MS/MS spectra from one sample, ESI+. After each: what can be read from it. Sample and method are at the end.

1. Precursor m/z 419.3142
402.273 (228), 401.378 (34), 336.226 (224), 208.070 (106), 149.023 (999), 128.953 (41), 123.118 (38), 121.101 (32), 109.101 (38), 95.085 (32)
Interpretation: C26H43O4+; most likely C26H42O4 as [M+H]+. No structure assigned. Class: Benzene and substituted derivatives. (p = 0.97). Observed at 2350 s.
Peaks: m/z 149.023 C8H5O3+
Candidates for C26H42O4 [M+H]+, with the chance of each: Diisononyl phthalate, CC(C)CCCCCCOC(=O)c1ccccc1C(=O)OCCCCCCC(C)C: 0.30; Octyl decyl phthalate, CCCCCCCCCCOC(=O)c1ccccc1C(=O)OCCCCCCCC: 0.07; 2-(16-methylheptadecoxycarbonyl)benzoic acid, CC(C)CCCCCCCCCCCCCCCOC(=O)c1ccccc1C(=O)O: 0.06; 2-octadecoxycarbonylbenzoic acid, CCCCCCCCCCCCCCCCCCOC(=O)c1ccccc1C(=O)O: 0.05; Di(2-nonyl) phthalate, CCCCCCCC(C)OC(=O)c1ccccc1C(=O)OC(C)CCCCCCC: 0.04; other: 0.48

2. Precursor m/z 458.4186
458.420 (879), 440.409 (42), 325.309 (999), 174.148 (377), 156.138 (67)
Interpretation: C27H56NO4+; most likely C27H55NO4 as [M+H]+. No structure assigned. Class: Fatty Acyls. (p = 0.94). Observed at 2368 s.
Peaks: m/z 458.420 C27H56NO4+ (precursor); m/z 440.409 C27H54NO3+; m/z 325.309 C21H41O2+; m/z 174.148 C9H20NO2+; m/z 156.138 C9H18NO+
Candidates for C27H55NO4 [M+H]+, with the chance of each: CCCCCCCCCCCCCCCCCC(=O)OC(C)CN(CC(C)O)CC(C)O (in silico): 0.10; other: 0.90

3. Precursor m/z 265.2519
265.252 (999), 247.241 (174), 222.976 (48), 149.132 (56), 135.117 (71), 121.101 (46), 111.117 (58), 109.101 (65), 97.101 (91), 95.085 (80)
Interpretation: Composition C18H33O+; not identified further. Class: Fatty Acyls. (p = 1.00). Observed at 2373 s.
Peaks: m/z 265.252 C18H33O+ (precursor); m/z 247.241 C18H31+; m/z 149.132 C11H17+; m/z 135.117 C10H15+; m/z 121.101 C9H13+; m/z 111.117 C8H15+; m/z 109.101 C8H13+; m/z 97.101 C7H13+; m/z 95.085 C7H11+

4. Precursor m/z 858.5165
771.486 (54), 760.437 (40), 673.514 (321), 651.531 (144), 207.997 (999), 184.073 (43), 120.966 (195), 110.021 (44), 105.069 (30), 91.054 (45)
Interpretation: C46H78NNaO10P+; most likely C46H78NO10P as [M+Na]+. No structure assigned. Class: Glycerophospholipids. (p = 0.96). Observed at 2388 s.
Peaks: m/z 207.997 C3H8NNaO6P+; m/z 110.021 C3H5NNaO2+; m/z 91.054 C7H7+

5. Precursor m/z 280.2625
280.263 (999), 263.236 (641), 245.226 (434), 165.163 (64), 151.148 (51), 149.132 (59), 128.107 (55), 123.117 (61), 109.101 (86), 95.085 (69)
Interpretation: Composition C18H34NO+; not identified further. Class: Fatty Acyls. (p = 1.00). Observed at 2399 s.
Peaks: m/z 280.263 C18H34NO+ (precursor); m/z 263.236 C18H31O+; m/z 245.226 C18H29+; m/z 165.163 C12H21+; m/z 151.148 C11H19+; m/z 149.132 C11H17+; m/z 128.107 C7H14NO+; m/z 123.117 C9H15+; m/z 109.101 C8H13+; m/z 95.085 C7H11+

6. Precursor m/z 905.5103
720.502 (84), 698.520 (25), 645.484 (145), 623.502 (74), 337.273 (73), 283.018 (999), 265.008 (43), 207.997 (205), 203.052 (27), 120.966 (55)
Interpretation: C47H79NaO13P+; most likely C47H79O13P as [M+Na]+. No structure assigned. Class: Glycerophospholipids. (p = 0.98). Observed at 2417 s.
Peaks: m/z 337.273 C21H37O3+; m/z 283.018 C6H13NaO9P+; m/z 265.008 C6H11NaO8P+

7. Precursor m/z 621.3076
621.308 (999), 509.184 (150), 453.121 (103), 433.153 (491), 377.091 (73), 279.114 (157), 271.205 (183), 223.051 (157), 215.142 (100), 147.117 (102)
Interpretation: C33H51O7P2+; most likely C33H50O7P2 as [M+H]+. No structure assigned. Class: Benzene and substituted derivatives. (p = 0.94). Observed at 2419 s.
Peaks: m/z 621.308 C33H51O7P2+ (precursor); m/z 509.184 C25H35O7P2+; m/z 453.121 C21H27O7P2+; m/z 433.153 C19H31O7P2+; m/z 377.091 C15H23O7P2+; m/z 279.114 C15H20O3P+; m/z 271.205 C19H27O+; m/z 223.051 C11H12O3P+; m/z 215.142 C15H19O+; m/z 147.117 C11H15+
Candidates for C33H50O7P2 [M+H]+, with the chance of each: CC(C)(C)c1ccc(OP2OCC3(CO2)COP(=O)(Oc2ccc(C(C)(C)C)cc2C(C)(C)C)OC3)c(C(C)(C)C)c1: 0.30; CC(C)(C)c1ccc(OP2(=O)OCC3(CO2)COP(=O)(c2ccc(C(C)(C)C)cc2C(C)(C)C)OC3)c(C(C)(C)C)c1 (in silico): 0.04; other: 0.66

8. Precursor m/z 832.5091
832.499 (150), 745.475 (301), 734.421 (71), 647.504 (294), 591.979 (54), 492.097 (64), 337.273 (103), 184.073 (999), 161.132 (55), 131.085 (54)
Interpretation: C46H75NO10P+; most likely C46H74NO10P as [M+H]+. No structure assigned. Class: Glycerophospholipids. (p = 0.91). Observed at 2429 s.
Peaks: m/z 647.504 C43H67O4+; m/z 337.273 C21H37O3+; m/z 184.073 C5H15NO4P+; m/z 161.132 C12H17+; m/z 131.085 C10H11+

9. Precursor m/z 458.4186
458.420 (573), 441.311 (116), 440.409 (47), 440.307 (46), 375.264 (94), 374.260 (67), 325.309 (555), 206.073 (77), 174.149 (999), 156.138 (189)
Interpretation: C27H56NO4+; most likely C27H55NO4 as [M+H]+. No structure assigned. Class: Fatty Acyls. (p = 0.93). Observed at 2440 s.
Peaks: m/z 458.420 C27H56NO4+ (precursor); m/z 440.409 C27H54NO3+; m/z 325.309 C21H41O2+; m/z 174.149 C9H20NO2+; m/z 156.138 C9H18NO+
Candidates for C27H55NO4 [M+H]+, with the chance of each: CCCCCCCCCCCCCCCCCC(=O)OC(C)CN(CC(C)O)CC(C)O (in silico): 0.10; other: 0.90

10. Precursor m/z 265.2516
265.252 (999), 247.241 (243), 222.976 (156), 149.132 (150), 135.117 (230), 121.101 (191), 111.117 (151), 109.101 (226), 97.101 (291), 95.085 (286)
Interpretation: Composition C18H33O+; not identified further. Class: Fatty Acyls. (p = 1.00). Observed at 2444 s.
Peaks: m/z 265.252 C18H33O+ (precursor); m/z 247.241 C18H31+; m/z 149.132 C11H17+; m/z 135.117 C10H15+; m/z 121.101 C9H13+; m/z 111.117 C8H15+; m/z 109.101 C8H13+; m/z 97.101 C7H13+; m/z 95.085 C7H11+

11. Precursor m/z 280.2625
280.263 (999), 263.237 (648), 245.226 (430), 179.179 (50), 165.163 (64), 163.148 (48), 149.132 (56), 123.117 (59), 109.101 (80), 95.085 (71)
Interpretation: Composition C18H34NO+; not identified further. Class: Fatty Acyls. (p = 1.00). Observed at 2467 s.
Peaks: m/z 280.263 C18H34NO+ (precursor); m/z 263.237 C18H31O+; m/z 245.226 C18H29+; m/z 179.179 C13H23+; m/z 165.163 C12H21+; m/z 163.148 C12H19+; m/z 149.132 C11H17+; m/z 123.117 C9H15+; m/z 109.101 C8H13+; m/z 95.085 C7H11+

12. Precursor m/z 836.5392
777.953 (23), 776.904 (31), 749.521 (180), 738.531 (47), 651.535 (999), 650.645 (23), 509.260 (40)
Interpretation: [M+H]+ of PS 40:6, C46H78NO10P (rule-based lipid annotation). Observed at 2482 s.
Peaks: m/z 738.531 C45H72NO7+; m/z 651.535 C43H71O4+

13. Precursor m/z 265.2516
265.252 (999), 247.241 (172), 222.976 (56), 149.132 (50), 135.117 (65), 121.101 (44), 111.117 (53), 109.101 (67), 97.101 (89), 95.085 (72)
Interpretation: Composition C18H33O+; not identified further. Class: Fatty Acyls. (p = 1.00). Observed at 2508 s.
Peaks: m/z 265.252 C18H33O+ (precursor); m/z 247.241 C18H31+; m/z 149.132 C11H17+; m/z 135.117 C10H15+; m/z 121.101 C9H13+; m/z 111.117 C8H15+; m/z 109.101 C8H13+; m/z 97.101 C7H13+; m/z 95.085 C7H11+

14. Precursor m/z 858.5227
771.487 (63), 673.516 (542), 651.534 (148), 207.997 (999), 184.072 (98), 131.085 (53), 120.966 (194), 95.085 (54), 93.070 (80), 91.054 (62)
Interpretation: C46H78NNaO10P+; most likely C46H78NO10P as [M+Na]+. No structure assigned. Class: Glycerophospholipids. (p = 0.96). Observed at 2524 s.
Peaks: m/z 207.997 C3H8NNaO6P+; m/z 131.085 C10H11+; m/z 95.085 C7H11+; m/z 93.070 C7H9+; m/z 91.054 C7H7+

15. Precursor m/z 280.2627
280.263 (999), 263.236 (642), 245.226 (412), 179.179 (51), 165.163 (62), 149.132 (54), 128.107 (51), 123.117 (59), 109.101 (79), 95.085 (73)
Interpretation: Composition C18H34NO+; not identified further. Class: Fatty Acyls. (p = 1.00). Observed at 2529 s.
Peaks: m/z 280.263 C18H34NO+ (precursor); m/z 263.236 C18H31O+; m/z 245.226 C18H29+; m/z 179.179 C13H23+; m/z 165.163 C12H21+; m/z 149.132 C11H17+; m/z 128.107 C7H14NO+; m/z 123.117 C9H15+; m/z 109.101 C8H13+; m/z 95.085 C7H11+

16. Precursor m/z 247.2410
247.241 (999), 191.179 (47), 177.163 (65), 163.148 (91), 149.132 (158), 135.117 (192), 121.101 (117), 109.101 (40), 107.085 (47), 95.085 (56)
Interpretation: Composition C18H31+; not identified further. (p = 1.00). Observed at 2543 s.
Peaks: m/z 247.241 C18H31+ (precursor); m/z 191.179 C14H23+; m/z 177.163 C13H21+; m/z 163.148 C12H19+; m/z 149.132 C11H17+; m/z 135.117 C10H15+; m/z 121.101 C9H13+; m/z 109.101 C8H13+; m/z 107.085 C8H11+; m/z 95.085 C7H11+

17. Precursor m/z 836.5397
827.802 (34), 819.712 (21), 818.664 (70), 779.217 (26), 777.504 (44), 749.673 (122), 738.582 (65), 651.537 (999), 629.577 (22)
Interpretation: Fragments are those of a phosphatidylserine. Mass fits PS 40:6, C46H78NO10P, as [M+H]+. Observed at 2547 s.
Peaks: m/z 777.504 C44H74O9P+

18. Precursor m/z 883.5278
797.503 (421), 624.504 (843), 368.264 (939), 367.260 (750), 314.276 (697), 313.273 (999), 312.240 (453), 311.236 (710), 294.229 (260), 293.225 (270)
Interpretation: Lipid PI 38:6 (C47H79O13P, [M+H]+); chains and positions are not fixed. (p = 0.91). Observed at 2570 s.
Peaks: m/z 367.260 C18H40O5P+; m/z 313.273 C19H37O3+; m/z 311.236 C22H31O+; m/z 293.225 C22H29+

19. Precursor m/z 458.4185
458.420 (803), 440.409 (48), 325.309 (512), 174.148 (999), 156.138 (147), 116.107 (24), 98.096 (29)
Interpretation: C27H56NO4+; most likely C27H55NO4 as [M+H]+. No structure assigned. Class: Fatty Acyls. (p = 0.94). Observed at 2579 s.
Peaks: m/z 458.420 C27H56NO4+ (precursor); m/z 440.409 C27H54NO3+; m/z 325.309 C21H41O2+; m/z 174.148 C9H20NO2+; m/z 156.138 C9H18NO+
Candidates for C27H55NO4 [M+H]+, with the chance of each: CCCCCCCCCCCCCCCCCC(=O)OC(C)CN(CC(C)O)CC(C)O (in silico): 0.10; other: 0.90

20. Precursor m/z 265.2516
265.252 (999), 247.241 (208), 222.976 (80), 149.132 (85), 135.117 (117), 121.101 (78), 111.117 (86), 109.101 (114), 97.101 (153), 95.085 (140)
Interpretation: Composition C18H33O+; not identified further. Class: Fatty Acyls. (p = 1.00). Observed at 2588 s.
Peaks: m/z 265.252 C18H33O+ (precursor); m/z 247.241 C18H31+; m/z 149.132 C11H17+; m/z 135.117 C10H15+; m/z 121.101 C9H13+; m/z 111.117 C8H15+; m/z 109.101 C8H13+; m/z 97.101 C7H13+; m/z 95.085 C7H11+

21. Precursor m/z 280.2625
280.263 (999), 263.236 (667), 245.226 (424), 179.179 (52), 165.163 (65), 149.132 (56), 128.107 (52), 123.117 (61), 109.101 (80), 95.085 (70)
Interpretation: Composition C18H34NO+; not identified further. Class: Fatty Acyls. (p = 1.00). Observed at 2597 s.
Peaks: m/z 280.263 C18H34NO+ (precursor); m/z 263.236 C18H31O+; m/z 245.226 C18H29+; m/z 179.179 C13H23+; m/z 165.163 C12H21+; m/z 149.132 C11H17+; m/z 128.107 C7H14NO+; m/z 123.117 C9H15+; m/z 109.101 C8H13+; m/z 95.085 C7H11+

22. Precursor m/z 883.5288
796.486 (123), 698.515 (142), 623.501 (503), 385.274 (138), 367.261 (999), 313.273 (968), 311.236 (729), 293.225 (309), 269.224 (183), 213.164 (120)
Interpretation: Lipid PI 38:6 (C47H79O13P, [M+H]+); chains and positions are not fixed. (p = 0.93). Observed at 2604 s.
Peaks: m/z 796.486 C43H73O11P+•; m/z 385.274 C25H37O3+; m/z 313.273 C19H37O3+; m/z 311.236 C22H31O+; m/z 293.225 C22H29+; m/z 213.164 C16H21+

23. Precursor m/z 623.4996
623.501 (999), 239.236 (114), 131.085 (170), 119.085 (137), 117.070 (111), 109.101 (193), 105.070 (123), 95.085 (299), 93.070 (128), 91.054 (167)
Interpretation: C41H67O4+; most likely C41H68O5 as [M+H-H2O]+. No structure assigned. Class: Glycerolipids. (p = 0.96). Observed at 2675 s.
Peaks: m/z 623.501 C41H67O4+ (precursor); m/z 239.236 C16H31O+; m/z 131.085 C10H11+; m/z 119.085 C9H11+; m/z 117.070 C9H9+; m/z 109.101 C8H13+; m/z 105.070 C8H9+; m/z 95.085 C7H11+; m/z 93.070 C7H9+; m/z 91.054 C7H7+

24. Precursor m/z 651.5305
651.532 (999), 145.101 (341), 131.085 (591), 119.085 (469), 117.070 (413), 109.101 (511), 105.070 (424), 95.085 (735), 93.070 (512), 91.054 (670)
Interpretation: C43H71O4+; most likely C43H72O5 as [M+H-H2O]+. No structure assigned. Class: Glycerolipids. (p = 0.95). Observed at 2715 s.
Peaks: m/z 651.532 C43H71O4+ (precursor); m/z 145.101 C11H13+; m/z 131.085 C10H11+; m/z 119.085 C9H11+; m/z 117.070 C9H9+; m/z 109.101 C8H13+; m/z 105.070 C8H9+; m/z 95.085 C7H11+; m/z 93.070 C7H9+; m/z 91.054 C7H7+

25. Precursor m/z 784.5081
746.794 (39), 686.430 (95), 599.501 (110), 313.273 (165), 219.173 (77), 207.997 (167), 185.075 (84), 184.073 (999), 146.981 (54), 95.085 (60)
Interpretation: C42H75NO10P+; most likely C42H74NO10P as [M+H]+. No structure assigned. Class: Glycerophospholipids. (p = 0.97). Observed at 2783 s.
Peaks: m/z 599.501 C39H67O4+; m/z 313.273 C19H37O3+; m/z 219.173 C15H23O+; m/z 184.073 C5H15NO4P+; m/z 95.085 C7H11+

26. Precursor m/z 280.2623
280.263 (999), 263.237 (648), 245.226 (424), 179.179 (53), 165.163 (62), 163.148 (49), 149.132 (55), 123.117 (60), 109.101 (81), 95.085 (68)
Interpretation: Composition C18H34NO+; not identified further. Class: Fatty Acyls. (p = 1.00). Observed at 2784 s.
Peaks: m/z 280.263 C18H34NO+ (precursor); m/z 263.237 C18H31O+; m/z 245.226 C18H29+; m/z 179.179 C13H23+; m/z 165.163 C12H21+; m/z 163.148 C12H19+; m/z 149.132 C11H17+; m/z 123.117 C9H15+; m/z 109.101 C8H13+; m/z 95.085 C7H11+

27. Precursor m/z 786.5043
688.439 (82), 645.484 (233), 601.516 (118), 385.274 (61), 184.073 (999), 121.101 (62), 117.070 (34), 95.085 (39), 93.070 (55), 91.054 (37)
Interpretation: Composition C45H73NO8P+; not identified further. Class: Glycerophospholipids. (p = 0.95). Observed at 2795 s.
Peaks: m/z 601.516 C39H69O4+; m/z 385.274 C25H37O3+; m/z 184.073 C5H15NO4P+; m/z 121.101 C9H13+; m/z 93.070 C7H9+

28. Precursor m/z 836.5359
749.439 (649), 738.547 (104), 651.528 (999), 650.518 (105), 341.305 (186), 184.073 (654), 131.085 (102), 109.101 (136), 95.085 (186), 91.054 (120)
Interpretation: Fragments are those of a phosphatidylserine. Mass fits PS 40:6, C46H78NO10P, as [M+H]+. Observed at 2807 s.
Peaks: m/z 749.439 C41H66O10P+; m/z 341.305 C21H41O3+; m/z 131.085 C10H11+; m/z 109.101 C8H13+; m/z 95.085 C7H11+; m/z 91.054 C7H7+

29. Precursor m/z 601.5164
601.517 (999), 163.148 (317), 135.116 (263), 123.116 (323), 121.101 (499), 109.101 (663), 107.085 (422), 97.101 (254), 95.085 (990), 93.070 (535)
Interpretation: C39H69O4+; most likely C39H70O5 as [M+H-H2O]+. No structure assigned. Class: Glycerolipids. (p = 0.96). Observed at 2815 s.
Peaks: m/z 601.517 C39H69O4+ (precursor); m/z 163.148 C12H19+; m/z 135.116 C10H15+; m/z 123.116 C9H15+; m/z 121.101 C9H13+; m/z 109.101 C8H13+; m/z 107.085 C8H11+; m/z 97.101 C7H13+; m/z 95.085 C7H11+; m/z 93.070 C7H9+

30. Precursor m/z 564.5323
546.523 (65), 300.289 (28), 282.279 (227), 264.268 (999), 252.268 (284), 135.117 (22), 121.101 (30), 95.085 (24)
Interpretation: Fragments are those of a ceramide. Mass fits Cer 18:1;O2/18:1, C36H69NO3, as [M+H]+. Observed at 2834 s.
Peaks: m/z 546.523 C36H68NO2+; m/z 282.279 C18H36NO+; m/z 264.268 C18H34N+; m/z 252.268 C17H34N+

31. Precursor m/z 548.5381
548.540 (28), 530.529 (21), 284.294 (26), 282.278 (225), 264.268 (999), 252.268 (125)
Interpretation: Fragments are those of a ceramide. Mass fits Cer 18:1;O2/18:0, C36H71NO3, as [M+H-H2O]+. Observed at 2898 s.
Peaks: m/z 548.540 C36H70NO2+ (precursor); m/z 282.278 C18H36NO+; m/z 264.268 C18H34N+; m/z 252.268 C17H34N+

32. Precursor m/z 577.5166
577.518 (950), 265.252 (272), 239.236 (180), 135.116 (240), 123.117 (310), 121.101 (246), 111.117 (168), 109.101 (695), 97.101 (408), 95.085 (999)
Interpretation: Composition C37H69O4+; not identified further. Class: Glycerolipids. (p = 1.00). Observed at 2905 s.
Peaks: m/z 577.518 C37H69O4+ (precursor); m/z 265.252 C18H33O+; m/z 239.236 C16H31O+; m/z 135.116 C10H15+; m/z 123.117 C9H15+; m/z 121.101 C9H13+; m/z 111.117 C8H15+; m/z 109.101 C8H13+; m/z 97.101 C7H13+; m/z 95.085 C7H11+

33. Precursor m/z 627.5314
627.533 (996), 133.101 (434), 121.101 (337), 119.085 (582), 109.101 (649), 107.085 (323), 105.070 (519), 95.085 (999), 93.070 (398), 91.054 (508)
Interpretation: C41H71O4+; most likely C41H72O5 as [M+H-H2O]+. No structure assigned. Class: Glycerolipids. (p = 0.96). Observed at 2914 s.
Peaks: m/z 627.533 C41H71O4+ (precursor); m/z 133.101 C10H13+; m/z 121.101 C9H13+; m/z 119.085 C9H11+; m/z 109.101 C8H13+; m/z 107.085 C8H11+; m/z 105.070 C8H9+; m/z 95.085 C7H11+; m/z 93.070 C7H9+; m/z 91.054 C7H7+

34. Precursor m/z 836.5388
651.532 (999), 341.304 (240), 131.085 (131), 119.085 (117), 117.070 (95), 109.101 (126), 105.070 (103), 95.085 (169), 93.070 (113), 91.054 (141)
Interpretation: [M+H]+ of PS 40:6, C46H78NO10P (rule-based lipid annotation). Observed at 2931 s.
Peaks: m/z 341.304 C21H41O3+; m/z 131.085 C10H11+; m/z 119.085 C9H11+; m/z 117.070 C9H9+; m/z 109.101 C8H13+; m/z 105.070 C8H9+; m/z 95.085 C7H11+; m/z 93.070 C7H9+; m/z 91.054 C7H7+

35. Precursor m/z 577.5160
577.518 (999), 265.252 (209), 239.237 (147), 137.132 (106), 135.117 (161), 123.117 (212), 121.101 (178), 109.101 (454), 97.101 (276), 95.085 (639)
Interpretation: Composition C37H69O4+; not identified further. Class: Glycerolipids. (p = 1.00). Observed at 2969 s.
Peaks: m/z 577.518 C37H69O4+ (precursor); m/z 265.252 C18H33O+; m/z 239.237 C16H31O+; m/z 137.132 C10H17+; m/z 135.117 C10H15+; m/z 123.117 C9H15+; m/z 121.101 C9H13+; m/z 109.101 C8H13+; m/z 97.101 C7H13+; m/z 95.085 C7H11+

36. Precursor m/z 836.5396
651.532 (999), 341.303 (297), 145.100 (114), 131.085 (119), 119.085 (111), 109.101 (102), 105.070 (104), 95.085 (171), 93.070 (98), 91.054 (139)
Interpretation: Lipid: PS 40:6 (C46H78NO10P, [M+H]+). Observed at 2992 s.
Peaks: m/z 341.303 C21H41O3+; m/z 145.100 C11H13+; m/z 131.085 C10H11+; m/z 119.085 C9H11+; m/z 109.101 C8H13+; m/z 105.070 C8H9+; m/z 95.085 C7H11+; m/z 93.070 C7H9+; m/z 91.054 C7H7+

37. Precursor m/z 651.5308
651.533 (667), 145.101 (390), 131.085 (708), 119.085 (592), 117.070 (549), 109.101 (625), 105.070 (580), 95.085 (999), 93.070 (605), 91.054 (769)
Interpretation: Composition C43H71O4+; not identified further. Class: Glycerolipids. (p = 0.97). Observed at 3053 s.
Peaks: m/z 651.533 C43H71O4+ (precursor); m/z 145.101 C11H13+; m/z 131.085 C10H11+; m/z 119.085 C9H11+; m/z 117.070 C9H9+; m/z 109.101 C8H13+; m/z 105.070 C8H9+; m/z 95.085 C7H11+; m/z 93.070 C7H9+; m/z 91.054 C7H7+

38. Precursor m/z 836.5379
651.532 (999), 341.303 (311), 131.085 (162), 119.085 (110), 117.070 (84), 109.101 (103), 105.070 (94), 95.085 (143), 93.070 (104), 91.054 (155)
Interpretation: Level 3: PS 40:6 | C46H78NO10P | [M+H]+. Observed at 3057 s.
Peaks: m/z 341.303 C21H41O3+; m/z 131.085 C10H11+; m/z 119.085 C9H11+; m/z 117.070 C9H9+; m/z 109.101 C8H13+; m/z 105.070 C8H9+; m/z 95.085 C7H11+; m/z 93.070 C7H9+; m/z 91.054 C7H7+

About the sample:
Species: Mus musculus
MS platform: LTQ Orbitrap Velos
This injection: extract: MPLEx chloroform/methanol, lipid phase; treatment: mock (PBS); strain: C57BL/6J; material: brain cortex; method: LC-MS/MS lipidomics, positive mode, C18 150 mm; time: 4 days
Title: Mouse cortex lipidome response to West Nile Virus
